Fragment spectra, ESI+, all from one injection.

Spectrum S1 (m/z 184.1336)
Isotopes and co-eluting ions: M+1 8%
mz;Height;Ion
72.0807;2;C4H10N+
81.0337;12;C5H5O+
95.0491;6;C6H7O+ (C4H11NO lost)
101.0792;1;
104.1067;2;C5H14NO+ (C5H4O lost)
113.1071;2;
124.0761;7;C7H10NO+ (C3H8O lost)
125.0794;3;
138.0909;4;C8H12NO+ (C2H6O lost)
139.1228;1;
166.0869;4;
184.1333;100;C10H18NO2+ (precursor)
-> The ion is C10H18NO2+. Estimated probability 0.98. Retention time: 156 s. Energy setting: 30.

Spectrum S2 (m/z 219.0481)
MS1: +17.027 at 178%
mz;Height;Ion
53.0391;18;C4H5+
57.0702;3;
77.0390;7;C6H5+
89.0599;4;
95.0493;63;C6H7O+
105.0449;24;
138.1282;2;
141.0007;93;C6H5O2S+ (C6H6 lost)
219.0479;100;C12H11O2S+ (precursor)
-> The ion is C12H11O2S+. Likely class: Benzene and substituted derivatives. Estimated probability 1.00. Retention time: 156 s. Energy setting: 30.

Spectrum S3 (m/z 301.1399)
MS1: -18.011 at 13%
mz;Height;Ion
140.0705;10;C7H10NO2+
142.0867;6;C7H12NO2+
148.0757;22;C9H10NO+
183.1129;4;
197.0924;6;C9H13N2O3+
211.1081;99;C10H15N2O3+ (C3H6O3 lost)
221.0814;16;C12H13O4+ (CH8N2O2 lost)
223.1086;10;C11H15N2O3+ (C2H6O3 lost)
240.2307;4;
241.0975;6;
255.1134;37;
269.1137;61;C12H17N2O5+ (CH4O lost)
273.1611;3;
283.1303;100;C13H19N2O5+ (H2O lost)
-> Likely formula C13H20N2O6 ([M+H]+, ion C13H21N2O6+). Estimated probability 0.92. Retention time: 156 s. Energy setting: 30.

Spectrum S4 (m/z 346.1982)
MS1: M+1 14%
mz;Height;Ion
72.0365;4;
197.0931;6;C9H13N2O3+
199.9397;6;
199.9565;6;
205.1741;5;
211.1078;54;C10H15N2O3+
232.7815;5;
260.3123;4;
269.1136;70;C12H17N2O5+ (C3H11NO lost)
283.1295;100;C13H19N2O5+ (C2H9NO lost)
301.1406;8;C13H21N2O6+ (C2H7N lost)
-> Formula C15H27N3O6 ([M+H]+), rings plus double bonds: 4. No structure assigned. Retention time: 157 s. Energy setting: 30.

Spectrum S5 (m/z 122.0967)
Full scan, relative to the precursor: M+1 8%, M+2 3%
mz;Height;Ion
79.0544;1;C6H7+ (C2H5N lost)
81.0701;1;C6H9+ (C2H3N lost)
107.0733;1;C7H9N+•
122.0966;100;C8H12N+ (precursor)
-> The ion is C8H12N+. Estimated probability 1.00. Retention time: 154 s. Energy setting: 30.

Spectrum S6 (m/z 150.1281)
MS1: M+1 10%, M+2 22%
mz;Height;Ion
71.0855;6;C5H11+ (C5H5N lost)
80.0496;42;C5H6N+ (C5H10 lost)
84.9039;1;
88.0681;1;
95.9865;1;
150.1281;100;C10H16N+ (precursor)
-> The ion is C10H16N+. Estimated probability 0.99. Retention time: 158 s. Energy setting: 30.

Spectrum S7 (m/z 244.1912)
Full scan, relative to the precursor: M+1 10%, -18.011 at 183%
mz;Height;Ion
81.0700;19;C6H9+
83.0858;11;C6H11+
97.1011;15;C7H13+
121.1011;18;C9H13+
163.1479;38;C12H19+ (CH7NO3 lost)
180.1746;13;C12H22N+ (CH2O2 + H2O lost)
181.1590;14;C12H21O+ (CH5NO2 lost)
189.9786;8;
226.1804;100;C13H24NO2+ (H2O lost)
-> Likely formula C13H25NO3 ([M+H]+, ion C13H26NO3+). Likely class: Fatty Acyls. Estimated probability 0.94. Retention time: 157 s. Energy setting: 30.
Possible structures for C13H25NO3 [M+H]+ (probability): 13-amino-13-oxotridecanoic acid, NC(=O)CCCCCCCCCCCC(=O)O (in silico) 0.21; something else 0.79

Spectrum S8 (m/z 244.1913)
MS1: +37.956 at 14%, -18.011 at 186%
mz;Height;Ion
69.0698;9;C5H9+
81.0702;16;C6H9+
83.0855;43;C6H11+
95.0850;14;C7H11+
97.1009;16;C7H13+
107.0854;12;C8H11+
121.1013;16;C9H13+
125.0972;9;C8H13O+
163.1484;45;C12H19+ (CH7NO3 lost)
177.0745;9;
180.1749;13;C12H22N+ (CH2O2 + H2O lost)
181.1589;15;C12H21O+ (CH5NO2 lost)
197.1556;41;
226.1808;100;C13H24NO2+ (H2O lost)
-> Likely formula C13H25NO3 ([M+H]+, ion C13H26NO3+). Estimated probability 0.94. Retention time: 154 s. Energy setting: 30.
Possible structures for C13H25NO3 [M+H]+ (probability): 12-formamidododecanoic acid, O=CNCCCCCCCCCCCC(=O)O 0.16; N-Undecanoylglycine, CCCCCCCCCCC(=O)NCC(=O)O 0.09; 13-amino-13-oxotridecanoic acid, NC(=O)CCCCCCCCCCCC(=O)O (in silico) 0.03; something else 0.72

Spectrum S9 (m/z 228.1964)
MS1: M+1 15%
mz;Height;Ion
55.0546;18;C4H7+
67.0545;22;C5H7+
69.0700;18;C5H9+
81.0700;36;C6H9+
83.0856;43;C6H11+
95.0858;100;C7H11+
97.1013;31;C7H13+
109.1014;74;C8H13+
119.0857;18;C9H11+
133.1012;17;C10H13+ (C3H13NO2 lost)
141.0008;19;
175.1487;73;C13H19+ (2 H2O + NH3 lost)
193.1597;41;C13H21O+ (H2O + NH3 lost)
228.1957;23;C13H26NO2+ (precursor)
-> The ion is C13H26NO2+. Likely class: Fatty Acyls. Estimated probability 1.00. Retention time: 158 s. Energy setting: 30.

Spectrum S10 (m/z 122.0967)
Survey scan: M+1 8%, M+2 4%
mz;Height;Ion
79.0544;1;C6H7+ (C2H5N lost)
81.0700;1;C6H9+ (C2H3N lost)
106.0653;1;C7H8N+ (CH4 lost)
107.0729;1;C7H9N+•
122.0967;100;C8H12N+ (precursor)
-> The ion is C8H12N+. Estimated probability 1.00. Retention time: 158 s. Energy setting: 30.

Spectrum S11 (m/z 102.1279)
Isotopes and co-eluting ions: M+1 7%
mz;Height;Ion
58.0653;7;C3H8N+ (C3H8 lost)
60.0811;36;C3H10N+ (C3H6 lost)
72.0809;1;
74.0602;2;
74.0965;11;C4H12N+ (C2H4 lost)
102.1279;100;C6H16N+ (precursor)
-> The ion is C6H16N+. Likely class: Organonitrogen compounds. Estimated probability 1.00. Retention time: 156 s. Energy setting: 30.

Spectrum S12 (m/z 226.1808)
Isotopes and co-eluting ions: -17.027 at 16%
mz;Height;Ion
67.0545;28;C5H7+
81.0700;100;C6H9+
83.0856;24;C6H11+
93.0700;33;C7H9+
95.0855;74;C7H11+
107.0857;69;C8H11+
121.1016;28;C9H13+
131.0859;33;C10H11+ (C3H13NO2 lost)
163.1481;50;C12H19+ (CH5NO2 lost)
173.1331;91;C13H17+ (2 H2O + NH3 lost)
180.1747;30;C12H22N+ (CH2O2 lost)
191.1431;33;C13H19O+ (H2O + NH3 lost)
209.1539;31;C13H21O2+ (NH3 lost)
226.1805;85;C13H24NO2+ (precursor)
-> The ion is C13H24NO2+. Estimated probability 0.99. Retention time: 155 s. Energy setting: 30.

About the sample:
Species: Homo sapiens
Instrument: Thermo Q Exactive Plus Orbitrap
Material: jejunum lumen supernatant
Method: HILIC, positive mode
Time: time point 16
Sample: factor: Time point 16
Dataset: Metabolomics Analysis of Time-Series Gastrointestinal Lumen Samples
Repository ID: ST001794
